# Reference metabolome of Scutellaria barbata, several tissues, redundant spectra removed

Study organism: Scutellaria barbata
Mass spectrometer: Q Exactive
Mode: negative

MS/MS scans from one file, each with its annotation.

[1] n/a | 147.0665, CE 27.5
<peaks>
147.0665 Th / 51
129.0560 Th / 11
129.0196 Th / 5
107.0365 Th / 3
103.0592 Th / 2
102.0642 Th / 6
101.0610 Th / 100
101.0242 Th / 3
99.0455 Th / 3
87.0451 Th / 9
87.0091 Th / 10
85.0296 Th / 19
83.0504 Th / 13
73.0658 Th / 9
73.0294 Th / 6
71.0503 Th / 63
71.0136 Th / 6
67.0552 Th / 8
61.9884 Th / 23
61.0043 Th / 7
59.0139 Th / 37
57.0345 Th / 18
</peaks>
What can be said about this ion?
Composition C6H11O4-; not identified further. (p = 1.00).
Fragment ions: 147.0665 C6H11O4- (precursor) | 129.0560 C6H9O3- loss of H2O | 101.0610 C5H9O2- loss of CH2O2 | 87.0451 C4H7O2- loss of C2H4O2 | 87.0091 C3H3O3- loss of C3H8O | 85.0296 C4H5O2- loss of C2H6O2 | 83.0504 C5H7O- loss of CH2O2 + H2O | 73.0658 C4H9O- loss of C2H2O3 | 73.0294 C3H5O2- loss of C3H6O2 | 71.0503 C4H7O- loss of C2H4O3 | 71.0136 C3H3O2- loss of C3H8O2 | 67.0552 C5H7- loss of CH4O4 | 59.0139 C2H3O2- loss of C4H8O2 | 57.0345 C3H5O- loss of C3H6O3

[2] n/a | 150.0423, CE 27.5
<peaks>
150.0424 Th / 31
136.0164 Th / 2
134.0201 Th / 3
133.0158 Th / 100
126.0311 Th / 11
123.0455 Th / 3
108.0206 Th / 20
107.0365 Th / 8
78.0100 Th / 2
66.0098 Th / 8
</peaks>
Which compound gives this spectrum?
guanine, C5H5N5O, [M-H]-, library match (level 2). SMILES Nc1nc(=O)c2[nH]cnc2[nH]1. Belongs to Imidazopyrimidines.
Fragment ions: 150.0424 C5H4N5O- (precursor) | 108.0206 C4H2N3O- loss of CH2N2 | 107.0365 C4H3N4- loss of HNCO | 78.0100 C3N3- loss of C2H4N2O

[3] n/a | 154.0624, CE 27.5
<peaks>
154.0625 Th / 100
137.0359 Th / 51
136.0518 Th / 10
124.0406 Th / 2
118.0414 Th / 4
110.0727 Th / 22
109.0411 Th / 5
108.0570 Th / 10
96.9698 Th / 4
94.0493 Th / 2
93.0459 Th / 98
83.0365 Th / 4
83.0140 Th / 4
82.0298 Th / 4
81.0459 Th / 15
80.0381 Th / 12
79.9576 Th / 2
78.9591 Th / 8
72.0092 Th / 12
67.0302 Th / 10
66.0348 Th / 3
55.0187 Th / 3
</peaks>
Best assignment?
Level 2: histidine | C6H9N3O2 | [M-H]- | NC(Cc1c[nH]cn1)C(=O)O. (Organic acids and derivatives > Carboxylic acids and derivatives).
Fragment ions: 154.0625 C6H8N3O2- (precursor) | 137.0359 C6H5N2O2- loss of NH3 | 136.0518 C6H6N3O- loss of H2O | 118.0414 C6H4N3- loss of 2 H2O | 110.0727 C5H8N3- loss of CO2 | 109.0411 C5H5N2O- loss of CH3NO | 108.0570 C5H6N3- loss of CH2O2 | 93.0459 C5H5N2- loss of CH3NO2 | 81.0459 C4H5N2- (*Cc1c[nH]cn1) | 80.0381 C4H4N2-• | 72.0092 C2H2NO2- loss of C4H6N2 | 67.0302 C3H3N2- loss of C3H5NO2 | 66.0348 C4H4N- loss of C2H4N2O2

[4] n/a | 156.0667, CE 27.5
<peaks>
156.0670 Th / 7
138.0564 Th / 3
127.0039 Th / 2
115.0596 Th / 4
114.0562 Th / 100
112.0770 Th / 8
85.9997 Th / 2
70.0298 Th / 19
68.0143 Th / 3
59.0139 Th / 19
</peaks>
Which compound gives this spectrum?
Ion C7H10NO3-, likely [M-H]- of C7H11NO3; structure open. (p = 1.00).
Fragment ions: 156.0670 C7H10NO3- (precursor) | 114.0562 C5H8NO2- loss of C2H2O | 112.0770 C6H10NO- loss of CO2 | 70.0298 C3H4NO- loss of C4H6O2 | 59.0139 C2H3O2- loss of C5H7NO

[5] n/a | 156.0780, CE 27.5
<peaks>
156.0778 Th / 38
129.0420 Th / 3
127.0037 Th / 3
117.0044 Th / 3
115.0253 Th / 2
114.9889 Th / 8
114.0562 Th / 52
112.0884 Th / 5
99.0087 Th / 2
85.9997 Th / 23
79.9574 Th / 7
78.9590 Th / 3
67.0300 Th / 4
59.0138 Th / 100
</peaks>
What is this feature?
Composition C6H10N3O2-; not identified further. (p = 0.98).
Fragment ions: 156.0778 C6H10N3O2- (precursor) | 114.0562 C5H8NO2- loss of CH2N2 | 112.0884 C5H10N3- loss of CO2 | 59.0138 C2H3O2- loss of C4H7N3

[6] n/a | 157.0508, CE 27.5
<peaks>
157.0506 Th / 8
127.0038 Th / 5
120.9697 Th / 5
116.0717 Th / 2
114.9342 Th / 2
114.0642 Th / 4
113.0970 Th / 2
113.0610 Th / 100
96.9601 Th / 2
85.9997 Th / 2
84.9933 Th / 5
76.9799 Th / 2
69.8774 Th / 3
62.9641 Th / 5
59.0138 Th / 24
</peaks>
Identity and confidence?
Ion C7H9O4-, likely [M-H]- of C7H10O4; structure open. (p = 0.96).
Structure candidates for C7H10O4 [M-H]-, most likely first: 2-ethylpent-2-enedioic acid, CCC(=CCC(=O)O)C(=O)O 0.08 | hept-2-enedioic acid, O=C(O)C=CCCCC(=O)O 0.06 | none of these 0.86
Fragment ions: 157.0506 C7H9O4- (precursor) | 127.0038 C5H3O4- loss of C2H6 | 113.0610 C6H9O2- loss of CO2 | 84.9933 C3HO3- loss of C4H8O | 59.0138 C2H3O2- loss of C5H6O2

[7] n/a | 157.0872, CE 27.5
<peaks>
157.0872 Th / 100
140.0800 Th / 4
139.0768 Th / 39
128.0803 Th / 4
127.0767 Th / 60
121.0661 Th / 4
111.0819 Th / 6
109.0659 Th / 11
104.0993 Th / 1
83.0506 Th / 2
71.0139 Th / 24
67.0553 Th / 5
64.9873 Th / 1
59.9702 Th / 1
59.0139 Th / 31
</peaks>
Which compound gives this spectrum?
Composition C8H13O3-; not identified further. (p = 1.00).
Fragment ions: 157.0872 C8H13O3- (precursor) | 139.0768 C8H11O2- loss of H2O | 127.0767 C7H11O2- loss of CH2O | 121.0661 C8H9O- loss of 2 H2O | 111.0819 C7H11O- loss of CH2O2 | 109.0659 C7H9O- loss of CH4O2 | 71.0139 C3H3O2- loss of C5H10O | 67.0553 C5H7- loss of C3H6O3 | 59.0139 C2H3O2- loss of C6H10O

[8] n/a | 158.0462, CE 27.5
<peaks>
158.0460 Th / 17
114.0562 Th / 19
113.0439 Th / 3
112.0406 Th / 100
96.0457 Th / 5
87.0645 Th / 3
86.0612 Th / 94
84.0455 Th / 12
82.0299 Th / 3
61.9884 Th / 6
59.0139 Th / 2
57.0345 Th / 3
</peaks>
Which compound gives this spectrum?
Composition C6H8NO4-; not identified further. (p = 1.00).
Fragment ions: 158.0460 C6H8NO4- (precursor) | 114.0562 C5H8NO2- loss of CO2 | 112.0406 C5H6NO2- loss of CH2O2 | 96.0457 C5H6NO- loss of CH2O3 | 86.0612 C4H8NO- loss of C2O3 | 84.0455 C4H6NO- loss of C2H2O3

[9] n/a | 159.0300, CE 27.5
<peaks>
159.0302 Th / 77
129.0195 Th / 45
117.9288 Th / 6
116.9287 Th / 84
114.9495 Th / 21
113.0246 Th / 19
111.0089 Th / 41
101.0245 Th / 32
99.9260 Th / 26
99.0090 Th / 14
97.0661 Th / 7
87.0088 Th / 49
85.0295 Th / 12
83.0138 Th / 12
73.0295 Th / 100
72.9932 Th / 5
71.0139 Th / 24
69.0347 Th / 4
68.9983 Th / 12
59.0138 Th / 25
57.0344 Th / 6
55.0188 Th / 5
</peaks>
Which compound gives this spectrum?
Composition C6H7O5-; not identified further. (p = 1.00).
Fragment ions: 159.0302 C6H7O5- (precursor) | 129.0195 C5H5O4- loss of CH2O | 113.0246 C5H5O3- loss of CH2O2 | 111.0089 C5H3O3- loss of CH4O2 | 101.0245 C4H5O3- loss of C2H2O2 | 99.0090 C4H3O3- loss of C2H4O2 | 87.0088 C3H3O3- loss of C3H4O2 | 85.0295 C4H5O2- loss of C2H2O3 | 83.0138 C4H3O2- loss of C2H4O3 | 73.0295 C3H5O2- loss of C3H2O3 | 72.9932 C2HO3- loss of C4H6O2 | 71.0139 C3H3O2- loss of C3H4O3 | 69.0347 C4H5O- loss of C2H2O4 | 68.9983 C3HO2- loss of C3H6O3 | 59.0138 C2H3O2- | 57.0344 C3H5O- | 55.0188 C3H3O-

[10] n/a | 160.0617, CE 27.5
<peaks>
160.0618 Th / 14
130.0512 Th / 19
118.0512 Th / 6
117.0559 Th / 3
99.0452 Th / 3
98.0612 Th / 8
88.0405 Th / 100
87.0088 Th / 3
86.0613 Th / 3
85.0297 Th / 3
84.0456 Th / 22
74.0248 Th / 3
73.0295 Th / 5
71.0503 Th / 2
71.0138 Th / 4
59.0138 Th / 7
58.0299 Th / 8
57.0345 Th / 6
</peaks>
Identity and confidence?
Composition C6H10NO4-; not identified further. Likely class: Carboxylic acids and derivatives. (p = 1.00).
Fragment ions: 160.0618 C6H10NO4- (precursor) | 130.0512 C5H8NO3- loss of CH2O | 118.0512 C4H8NO3- loss of C2H2O | 98.0612 C5H8NO- loss of CH2O3 | 88.0405 C3H6NO2- loss of C3H4O2 | 84.0456 C4H6NO- loss of C2H4O3 | 73.0295 C3H5O2- loss of C3H5NO2 | 71.0138 C3H3O2- loss of C3H7NO2 | 59.0138 C2H3O2- | 58.0299 C2H4NO- | 57.0345 C3H5O-

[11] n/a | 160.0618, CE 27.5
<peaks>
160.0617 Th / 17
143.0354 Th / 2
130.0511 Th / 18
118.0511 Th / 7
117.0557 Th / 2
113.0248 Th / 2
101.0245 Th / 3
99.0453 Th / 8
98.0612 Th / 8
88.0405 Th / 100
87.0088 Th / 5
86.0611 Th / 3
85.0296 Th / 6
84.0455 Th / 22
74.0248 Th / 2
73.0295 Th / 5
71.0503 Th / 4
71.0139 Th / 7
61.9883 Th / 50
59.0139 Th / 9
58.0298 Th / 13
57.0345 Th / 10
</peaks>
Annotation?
Composition C6H10NO4-; not identified further. (p = 1.00).
Fragment ions: 160.0617 C6H10NO4- (precursor) | 130.0511 C5H8NO3- loss of CH2O | 118.0511 C4H8NO3- loss of C2H2O | 99.0453 C5H7O2- loss of CH3NO2 | 98.0612 C5H8NO- loss of CH2O3 | 88.0405 C3H6NO2- loss of C3H4O2 | 87.0088 C3H3O3- loss of C3H7NO | 85.0296 C4H5O2- loss of C2H5NO2 | 84.0455 C4H6NO- loss of C2H4O3 | 73.0295 C3H5O2- loss of C3H5NO2 | 71.0139 C3H3O2- loss of C3H7NO2 | 59.0139 C2H3O2- | 58.0298 C2H4NO- | 57.0345 C3H5O-

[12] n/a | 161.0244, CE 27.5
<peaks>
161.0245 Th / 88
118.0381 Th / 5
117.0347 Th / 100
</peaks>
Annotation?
Ion C9H5O3-, likely [M-H]- of C9H6O3; structure open. (p = 0.99).
Structure candidates for C9H6O3 [M-H]-, most likely first: 4-Hydroxycoumarin, O=c1cc(O)c2ccccc2o1 0.37 | 3-hydroxycumarine, O=c1oc2ccccc2cc1O 0.10 | 8-oxobicyclo[4.2.0]octa-1(6),2,4-triene-3-carboxylic acid, O=C(O)c1ccc2c(c1)C(=O)C2 0.05 | none of these 0.48
Fragment ions: 161.0245 C9H5O3- (precursor) | 117.0347 C8H5O- loss of CO2

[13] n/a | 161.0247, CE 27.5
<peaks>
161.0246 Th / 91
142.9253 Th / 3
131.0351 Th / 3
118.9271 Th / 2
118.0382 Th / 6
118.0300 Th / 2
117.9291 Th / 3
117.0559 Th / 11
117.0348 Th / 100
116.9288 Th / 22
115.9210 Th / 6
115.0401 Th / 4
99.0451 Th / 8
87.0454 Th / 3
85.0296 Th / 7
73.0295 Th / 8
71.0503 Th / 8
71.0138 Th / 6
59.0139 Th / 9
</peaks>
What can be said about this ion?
Ion C9H5O3-, likely [M-H]- of C9H6O3; structure open. (p = 0.98).
Structure candidates for C9H6O3 [M-H]-, most likely first: 3-hydroxycumarine, O=c1oc2ccccc2cc1O 0.34 | 4-Hydroxycoumarin, O=c1cc(O)c2ccccc2o1 0.07 | none of these 0.59
Fragment ions: 161.0246 C9H5O3- (precursor) | 117.0348 C8H5O- loss of CO2

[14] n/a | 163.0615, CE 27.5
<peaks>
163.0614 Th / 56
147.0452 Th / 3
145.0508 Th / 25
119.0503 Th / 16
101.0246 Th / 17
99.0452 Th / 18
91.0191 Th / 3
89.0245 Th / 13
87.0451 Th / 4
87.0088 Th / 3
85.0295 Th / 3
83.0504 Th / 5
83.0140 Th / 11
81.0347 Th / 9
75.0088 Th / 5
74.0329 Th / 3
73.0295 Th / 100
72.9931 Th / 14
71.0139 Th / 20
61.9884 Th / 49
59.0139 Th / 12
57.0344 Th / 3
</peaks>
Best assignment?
Composition C6H11O5-; not identified further. (p = 1.00).
Fragment ions: 163.0614 C6H11O5- (precursor) | 145.0508 C6H9O4- loss of H2O | 101.0246 C4H5O3- loss of C2H6O2 | 99.0452 C5H7O2- loss of CH2O2 + H2O | 89.0245 C3H5O3- loss of C3H6O2 | 87.0451 C4H7O2- loss of C2H4O3 | 83.0504 C5H7O- loss of CH4O4 | 83.0140 C4H3O2- loss of C2H8O3 | 81.0347 C5H5O- loss of CH6O4 | 75.0088 C2H3O3- loss of C4H8O2 | 73.0295 C3H5O2- loss of C3H6O3 | 72.9931 C2HO3- loss of C4H10O2 | 71.0139 C3H3O2- loss of C3H8O3 | 59.0139 C2H3O2-

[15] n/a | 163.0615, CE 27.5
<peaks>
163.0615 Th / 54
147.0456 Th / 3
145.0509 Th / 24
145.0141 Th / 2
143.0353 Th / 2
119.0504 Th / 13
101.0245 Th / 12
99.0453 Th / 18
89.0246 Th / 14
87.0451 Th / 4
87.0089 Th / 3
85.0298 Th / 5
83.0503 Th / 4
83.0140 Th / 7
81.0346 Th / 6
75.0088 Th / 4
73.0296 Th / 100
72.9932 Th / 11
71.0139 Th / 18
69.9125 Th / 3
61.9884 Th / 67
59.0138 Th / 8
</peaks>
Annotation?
Composition C6H11O5-; not identified further. (p = 1.00).
Fragment ions: 163.0615 C6H11O5- (precursor) | 145.0509 C6H9O4- loss of H2O | 101.0245 C4H5O3- loss of C2H6O2 | 99.0453 C5H7O2- loss of CH2O2 + H2O | 89.0246 C3H5O3- loss of C3H6O2 | 85.0298 C4H5O2- loss of C2H6O3 | 83.0503 C5H7O- loss of CH4O4 | 83.0140 C4H3O2- loss of C2H8O3 | 81.0346 C5H5O- loss of CH6O4 | 73.0296 C3H5O2- loss of C3H6O3 | 72.9932 C2HO3- loss of C4H10O2 | 71.0139 C3H3O2- loss of C3H8O3 | 59.0138 C2H3O2-

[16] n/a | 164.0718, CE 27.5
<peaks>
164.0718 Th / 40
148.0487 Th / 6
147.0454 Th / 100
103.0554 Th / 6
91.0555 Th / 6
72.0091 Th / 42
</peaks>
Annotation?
[M-H]- of C9H11NO2: Phenylalanine, NC(Cc1ccccc1)C(=O)O. Likely class: Carboxylic acids and derivatives. (p = 0.97).
Structure candidates for C9H11NO2 [M-H]-, most likely first: Phenylalanine, NC(Cc1ccccc1)C(=O)O 0.97 | none of these 0.03
Fragment ions: 164.0718 C9H10NO2- (precursor) | 147.0454 C9H7O2- loss of NH3 | 103.0554 C8H7- loss of CH3NO2 | 91.0555 C7H7- (*Cc1ccccc1) | 72.0091 C2H2NO2- loss of C7H8

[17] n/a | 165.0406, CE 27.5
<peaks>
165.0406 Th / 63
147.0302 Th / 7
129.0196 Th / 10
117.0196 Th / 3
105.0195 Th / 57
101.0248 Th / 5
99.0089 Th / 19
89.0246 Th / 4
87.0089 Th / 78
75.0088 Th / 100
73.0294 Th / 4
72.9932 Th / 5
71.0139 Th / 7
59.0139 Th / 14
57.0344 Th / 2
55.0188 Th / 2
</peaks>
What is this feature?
Composition C5H9O6-; not identified further. Likely class: Organooxygen compounds. (p = 1.00).
Fragment ions: 165.0406 C5H9O6- (precursor) | 147.0302 C5H7O5- loss of H2O | 129.0196 C5H5O4- loss of 2 H2O | 105.0195 C3H5O4- loss of C2H4O2 | 101.0248 C4H5O3- loss of CH2O2 + H2O | 99.0089 C4H3O3- loss of CH6O3 | 87.0089 C3H3O3- loss of C2H6O3 | 75.0088 C2H3O3- loss of C3H6O3 | 72.9932 C2HO3- loss of C3H8O3 | 71.0139 C3H3O2- loss of C2H6O4 | 59.0139 C2H3O2-

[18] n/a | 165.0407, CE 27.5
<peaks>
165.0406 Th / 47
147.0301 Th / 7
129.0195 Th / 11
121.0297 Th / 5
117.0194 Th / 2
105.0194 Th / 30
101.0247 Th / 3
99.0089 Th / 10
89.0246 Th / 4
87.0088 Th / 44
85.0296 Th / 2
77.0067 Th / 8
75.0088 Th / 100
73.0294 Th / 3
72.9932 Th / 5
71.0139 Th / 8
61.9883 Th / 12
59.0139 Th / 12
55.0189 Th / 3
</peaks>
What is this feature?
Composition C5H9O6-; not identified further. Likely class: Organooxygen compounds. (p = 1.00).
Fragment ions: 165.0406 C5H9O6- (precursor) | 147.0301 C5H7O5- loss of H2O | 129.0195 C5H5O4- loss of 2 H2O | 105.0194 C3H5O4- loss of C2H4O2 | 99.0089 C4H3O3- loss of CH6O3 | 89.0246 C3H5O3- loss of C2H4O3 | 87.0088 C3H3O3- loss of C2H6O3 | 75.0088 C2H3O3- loss of C3H6O3 | 72.9932 C2HO3- loss of C3H8O3 | 71.0139 C3H3O2- loss of C2H6O4 | 59.0139 C2H3O2-

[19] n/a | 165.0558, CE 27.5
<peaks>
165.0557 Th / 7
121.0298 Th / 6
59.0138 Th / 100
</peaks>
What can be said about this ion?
Composition C9H9O3-; not identified further. (p = 0.99).
Fragment ions: 165.0557 C9H9O3- (precursor) | 121.0298 C7H5O2- loss of C2H4O | 59.0138 C2H3O2-

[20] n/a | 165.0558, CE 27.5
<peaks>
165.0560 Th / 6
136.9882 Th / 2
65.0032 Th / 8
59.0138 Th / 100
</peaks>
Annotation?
Composition C9H9O3-; not identified further. (p = 1.00).
Fragment ions: 165.0560 C9H9O3- (precursor) | 65.0032 C4HO- | 59.0138 C2H3O2-

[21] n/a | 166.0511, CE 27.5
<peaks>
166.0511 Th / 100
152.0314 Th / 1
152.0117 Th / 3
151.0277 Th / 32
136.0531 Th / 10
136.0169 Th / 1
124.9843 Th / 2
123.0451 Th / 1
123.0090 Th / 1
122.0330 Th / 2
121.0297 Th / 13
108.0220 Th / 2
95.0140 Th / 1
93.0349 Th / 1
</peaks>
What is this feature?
Ion C8H8NO3-, likely [M-H]- of C8H9NO3; structure open. Likely class: Phenols. (p = 1.00).
Structure candidates for C8H9NO3 [M-H]-, most likely first: 4-ethyl-2-nitrophenol, CCc1ccc(O)c([N+](=O)[O-])c1 0.16 | none of these 0.84
Fragment ions: 166.0511 C8H8NO3- (precursor) | 151.0277 C7H5NO3-• | 121.0297 C7H5O2- loss of CH3NO | 95.0140 C5H3O2- loss of C3H5NO

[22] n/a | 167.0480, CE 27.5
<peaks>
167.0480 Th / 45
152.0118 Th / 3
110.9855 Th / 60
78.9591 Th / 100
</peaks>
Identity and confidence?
Ion C5H12O4P-, likely [M-H]- of C5H13O4P; structure open. (p = 0.95).
Structure candidates for C5H13O4P [M-H]-, most likely first: methyl 2-methylpropyl hydrogen phosphate, COP(=O)(O)OCC(C)C 0.08 | butyl methyl hydrogen phosphate, CCCCOP(=O)(O)OC 0.06 | butan-2-yl methyl hydrogen phosphate, CCC(C)OP(=O)(O)OC 0.05 | none of these 0.81
Fragment ions: 167.0480 C5H12O4P- (precursor) | 110.9855 CH4O4P- loss of C4H8 | 78.9591 O3P- loss of C5H12O

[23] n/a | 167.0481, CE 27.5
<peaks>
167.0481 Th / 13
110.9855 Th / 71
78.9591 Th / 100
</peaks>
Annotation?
Ion C5H12O4P-, likely [M-H]- of C5H13O4P; structure open. (p = 0.95).
Structure candidates for C5H13O4P [M-H]-, most likely first: methyl 2-methylpropyl hydrogen phosphate, COP(=O)(O)OCC(C)C 0.08 | butyl methyl hydrogen phosphate, CCCCOP(=O)(O)OC 0.06 | butan-2-yl methyl hydrogen phosphate, CCC(C)OP(=O)(O)OC 0.05 | none of these 0.81
Fragment ions: 167.0481 C5H12O4P- (precursor) | 110.9855 CH4O4P- loss of C4H8 | 78.9591 O3P- loss of C5H12O

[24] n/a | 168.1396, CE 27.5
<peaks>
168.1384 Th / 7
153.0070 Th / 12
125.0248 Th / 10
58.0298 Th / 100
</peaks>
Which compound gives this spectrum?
Ion C10H18NO-, likely [M-H]- of C10H19NO; structure open. (p = 0.97).
Fragment ions: 168.1384 C10H18NO- (precursor) | 58.0298 C2H4NO-

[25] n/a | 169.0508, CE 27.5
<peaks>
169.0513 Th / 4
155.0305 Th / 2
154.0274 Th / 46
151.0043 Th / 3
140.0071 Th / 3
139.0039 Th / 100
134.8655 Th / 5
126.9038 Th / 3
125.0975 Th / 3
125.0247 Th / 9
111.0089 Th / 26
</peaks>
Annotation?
Ion C8H9O4-, likely [M-H]- of C8H10O4; structure open. Likely class: Phenols. (p = 0.99).
Structure candidates for C8H10O4 [M-H]-, most likely first: COc1cc(O)cc(OC)c1O 0.08 | 4,5-dimethoxybenzene-1,3-diol, COc1cc(O)cc(O)c1OC 0.06 | none of these 0.86
Fragment ions: 169.0513 C8H9O4- (precursor) | 154.0274 C7H6O4-• | 125.0247 C6H5O3- loss of C2H4O | 111.0089 C5H3O3- loss of C3H6O
